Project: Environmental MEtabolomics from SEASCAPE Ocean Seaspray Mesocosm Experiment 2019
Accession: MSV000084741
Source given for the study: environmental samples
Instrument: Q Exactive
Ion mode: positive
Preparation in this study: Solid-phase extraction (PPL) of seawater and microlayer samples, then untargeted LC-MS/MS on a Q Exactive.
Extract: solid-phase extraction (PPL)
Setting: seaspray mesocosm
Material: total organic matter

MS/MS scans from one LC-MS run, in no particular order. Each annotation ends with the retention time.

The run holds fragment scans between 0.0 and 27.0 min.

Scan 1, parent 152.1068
- 82.065 (0.15) (C5H8N+ loss of C4H6O);
- 123.068 (0.01);
- 124.112 (0.11) (C8H14N+ loss of CO);
- 152.107 (1.00) (C9H14NO+ (precursor))
Result: Ion C9H14NO+, likely [M+H]+ of C9H13NO; structure open. It comes off at 12.1 min.

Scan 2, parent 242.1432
- 186.081 (1.00) (C6H12N5S+ (*Nc1nc(NCC)nc(SC)n1));
- 242.142 (0.37) (C10H20N5S+ (precursor))
Result: Best structure, with high confidence: Terbutryn, CCNc1nc(NC(C)(C)C)nc(SC)n1 (C10H19N5S, [M+H]+). Class: Triazines. It comes off at 10.8 min.
Possible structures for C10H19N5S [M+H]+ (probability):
97% Terbutryn, CCNc1nc(NC(C)(C)C)nc(SC)n1
3% other

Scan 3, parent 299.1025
- 150.091 (0.06);
- 162.055 (0.06) (C9H8NO2+);
- 207.102 (0.12);
- 211.087 (1.00) (C13H11N2O+ loss of C3H4O3);
- 222.079 (0.10);
- 239.082 (0.57) (C14H11N2O2+ loss of C2H4O2);
- 249.066 (0.46) (C15H9N2O2+ loss of CH6O2);
- 267.078 (0.05);
- 281.092 (0.85) (C16H13N2O3+ loss of H2O);
- 299.103 (0.46) (C16H15N2O4+ (precursor))
Result: Ion C16H15N2O4+, likely [M+H]+ of C16H14N2O4; structure open. Class: Harmala alkaloids. It comes off at 11.9 min.
Possible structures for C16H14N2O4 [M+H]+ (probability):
15% COC(=O)C(O)CC(=O)c1nccc2c1[nH]c1ccccc12 (in silico)
85% other

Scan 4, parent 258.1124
- 122.060 (0.09) (C7H8NO+);
- 138.091 (0.05) (C8H12NO+);
- 164.071 (0.19) (C9H10NO2+ loss of C6H6O);
- 188.107 (0.04) (C12H14NO+ loss of C3H2O2);
- 190.086 (0.04) (C11H12NO2+ loss of C4H4O);
- 202.087 (0.07) (C12H12NO2+ loss of C3H4O);
- 202.123 (0.20) (C13H16NO+ loss of C2O2);
- 212.106 (0.05) (C14H14NO+ loss of CH2O2);
- 230.118 (0.36) (C14H16NO2+ loss of CO);
- 258.113 (1.00) (C15H16NO3+ (precursor))
Result: Ion C15H16NO3+, likely [M+H]+ of C15H15NO3; structure open. It comes off at 11.3 min.

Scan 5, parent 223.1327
- 107.085 (0.52) (C8H11+);
- 125.096 (0.53) (C8H13O+ loss of C5H6O2);
- 135.117 (0.35) (C10H15+ loss of C3H4O3);
- 149.096 (0.40) (C10H13O+ loss of C3H6O2);
- 163.112 (1.00) (C11H15O+ loss of C2H4O2);
- 181.123 (0.85) (C11H17O2+ loss of C2H2O);
- 189.102 (0.47);
- 191.036 (0.37);
- 191.107 (0.47) (C12H15O2+ loss of CH4O);
- 223.133 (0.83) (C13H19O3+ (precursor))
Result: The ion is C13H19O3+. It comes off at 12.4 min.

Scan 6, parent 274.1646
- 95.085 (0.43) (C7H11+);
- 102.055 (1.00) (C4H8NO2+);
- 162.076 (0.62) (C6H12NO4+);
- 214.088 (0.06);
- 218.118 (0.06);
- 228.104 (0.06);
- 228.141 (0.07);
- 242.119 (0.05);
- 259.113 (0.08)
Result: Ion C13H24NO5+, likely [M+H]+ of C13H23NO5; structure open. Class: Carboxylic acids and derivatives. It comes off at 12.0 min.

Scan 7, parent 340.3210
- 81.070 (0.18) (C6H9+);
- 95.085 (0.19) (C7H11+);
- 107.085 (0.07) (C8H11+);
- 109.101 (0.12) (C8H13+);
- 135.117 (0.11) (C10H15+);
- 186.185 (0.24);
- 292.300 (0.12);
- 304.300 (0.11) (C21H38N+ loss of 2 H2O);
- 322.311 (1.00) (C21H40NO+ loss of H2O);
- 340.321 (0.44) (C21H42NO2+ (precursor))
Result: Level 3: related to FA 22:1, with +N -CH (+0.9952 Da). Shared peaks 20, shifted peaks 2. So [M+H]+ of C21H41NO2. The link is tentative. It comes off at 12.3 min.

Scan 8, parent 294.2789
- 69.070 (0.59) (C5H9+);
- 90.091 (0.35) (C4H12NO+);
- 102.091 (0.40) (C5H12NO+);
- 156.138 (0.86) (C9H18NO+);
- 158.154 (0.57) (C9H20NO+);
- 166.159 (0.44) (C11H20N+);
- 170.154 (0.29) (C10H20NO+);
- 224.201 (0.98) (C14H26NO+ loss of C5H10);
- 226.216 (1.00) (C14H28NO+ loss of C5H8);
- 294.279 (0.50) (C19H36NO+ (precursor))
Result: The ion is C19H36NO+. It comes off at 9.0 min.

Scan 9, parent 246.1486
- 115.039 (0.12);
- 117.070 (0.77) (C9H9+);
- 133.065 (0.09) (C9H9O+);
- 142.086 (1.00) (C7H12NO2+);
- 173.060 (0.10) (C11H9O2+ loss of C4H11N);
- 200.107 (0.08) (C13H14NO+ loss of C2H6O);
- 201.055 (0.13);
- 201.091 (0.16) (C13H13O2+ loss of C2H7N);
- 219.065 (0.11);
- 246.150 (0.22) (C15H20NO2+ (precursor))
Result: The ion is C15H20NO2+. It comes off at 12.3 min.

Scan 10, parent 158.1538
- 57.070 (0.01) (C4H9+);
- 102.091 (0.19) (C5H12NO+ loss of C4H8);
- 130.073 (0.01);
- 143.084 (0.01);
- 158.154 (1.00) (C9H20NO+ (precursor))
Result: Ion C9H20NO+, likely [M+H]+ of C9H19NO; structure open. It comes off at 12.6 min.
Possible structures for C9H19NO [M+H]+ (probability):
11% N-tert-butyl-2,2-dimethylpropanamide, CC(C)(C)NC(=O)C(C)(C)C
4% N,N-dibutylformamide, CCCCN(C=O)CCCC
85% other

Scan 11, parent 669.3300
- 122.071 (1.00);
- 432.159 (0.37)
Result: Ion C28H54NaO16+, likely [M+Na]+ of C28H54O16; structure open. Class: Carboxylic acids and derivatives. This ion alone may not settle the call. It comes off at 9.8 min.

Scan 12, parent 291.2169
- 57.033 (1.00) (C3H5O+);
- 59.049 (0.45) (C3H7O+);
- 97.065 (0.31) (C6H9O+);
- 99.080 (0.30) (C6H11O+);
- 115.075 (0.60) (C6H11O2+);
- 203.107 (0.35);
- 217.123 (0.35);
- 231.100 (0.53);
- 231.137 (0.48);
- 245.153 (0.47)
Result: Ion C15H31O5+, likely [M+H]+ of C15H30O5; structure open. It comes off at 11.7 min.
Possible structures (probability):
24% C=CCOCC(C)OCC(C)OCC(C)OCC(C)O as [M+H]+
8% 2-[2-[2-(2-prop-2-enoxypropoxy)propoxy]propoxy]propan-1-ol, C=CCOC(C)COC(C)COC(C)COC(C)CO as [M+H]+
4% PPG (5), CC(O)COC(C)COC(C)COC(C)COC(C)CO as [M+H-H2O]+
64% other

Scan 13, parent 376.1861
- 136.112 (0.06) (C9H14N+);
- 180.102 (0.06) (C10H14NO2+);
- 194.117 (1.00) (C11H16NO2+);
- 196.133 (0.08) (C11H18NO2+);
- 256.144 (0.12) (C15H18N3O+);
- 271.144 (0.07) (C16H19N2O2+);
- 273.110 (0.11) (C14H15N3O3+•);
- 284.139 (0.22) (C16H18N3O2+ loss of C3H8O3);
- 299.139 (0.14) (C17H19N2O3+ loss of C2H7NO2);
- 316.165 (0.65) (C17H22N3O3+ loss of C2H4O2)
Result: The ion is C19H26N3O5+. It comes off at 10.5 min.

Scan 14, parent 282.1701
- 85.065 (0.11) (C5H9O+);
- 120.081 (0.07) (C8H10N+);
- 129.091 (0.54) (C7H13O2+);
- 138.092 (0.49) (C8H12NO+);
- 162.092 (0.26) (C10H12NO+);
- 180.102 (0.20) (C10H14NO2+);
- 198.113 (0.21) (C10H16NO3+ loss of C5H8O);
- 222.149 (1.00) (C13H20NO2+ loss of C2H4O2);
- 264.160 (0.23) (C15H22NO3+ loss of H2O);
- 282.169 (0.08) (C15H24NO4+ (precursor))
Result: Ion C15H24NO4+, likely [M+H]+ of C15H23NO4; structure open. It comes off at 12.3 min.

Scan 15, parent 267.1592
- 97.065 (0.13) (C6H9O+);
- 151.075 (0.12) (C9H11O2+);
- 165.091 (0.11) (C10H13O2+);
- 189.127 (0.20) (C13H17O+ loss of C2H6O3);
- 193.122 (0.17) (C12H17O2+ loss of C3H6O2);
- 207.138 (1.00) (C13H19O2+ loss of C2H4O2);
- 217.122 (0.45) (C14H17O2+ loss of CH6O2);
- 235.133 (0.71) (C14H19O3+ loss of CH4O);
- 249.147 (0.37);
- 267.159 (0.19) (C15H23O4+ (precursor))
Result: Ion C15H23O4+, likely [M+H]+ of C15H22O4; structure open. It comes off at 12.1 min.

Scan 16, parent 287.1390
- 137.071 (0.14) (C7H9N2O+);
- 177.066 (0.07) (C9H9N2O2+);
- 185.108 (0.22) (C12H13N2+);
- 213.102 (0.46) (C13H13N2O+ loss of C3H6O2);
- 227.118 (0.08) (C14H15N2O+ loss of C2H4O2);
- 245.153 (0.03);
- 255.113 (1.00) (C15H15N2O2+ loss of CH4O);
- 287.140 (0.15) (C16H19N2O3+ (precursor))
Result: Ion C16H19N2O3+, likely [M+H]+ of C16H18N2O3; structure open. It comes off at 10.7 min.

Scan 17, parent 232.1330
- 72.044 (0.02);
- 85.101 (0.12) (C6H13+);
- 130.029 (0.08);
- 148.039 (1.00) (C8H6NO2+ loss of C6H12);
- 172.087 (0.08);
- 218.092 (0.02);
- 232.133 (0.05) (C14H18NO2+ (precursor))
Result: Ion C14H18NO2+, likely [M+H]+ of C14H17NO2; structure open. It comes off at 10.5 min.

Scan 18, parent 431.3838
- 81.070 (0.04);
- 95.085 (0.06) (C7H11+);
- 109.102 (0.05) (C8H13+);
- 306.315 (0.11) (C21H40N+);
- 324.326 (0.34) (C21H42NO+);
- 348.331 (0.03);
- 365.353 (0.07) (C23H45N2O+ loss of CH6O3);
- 377.352 (0.19) (C24H45N2O+ loss of 3 H2O);
- 395.363 (1.00) (C24H47N2O2+ loss of 2 H2O);
- 413.374 (0.09) (C24H49N2O3+ loss of H2O)
Result: Ion C24H51N2O4+, likely [M+H]+ of C24H50N2O4; structure open. It comes off at 10.1 min.
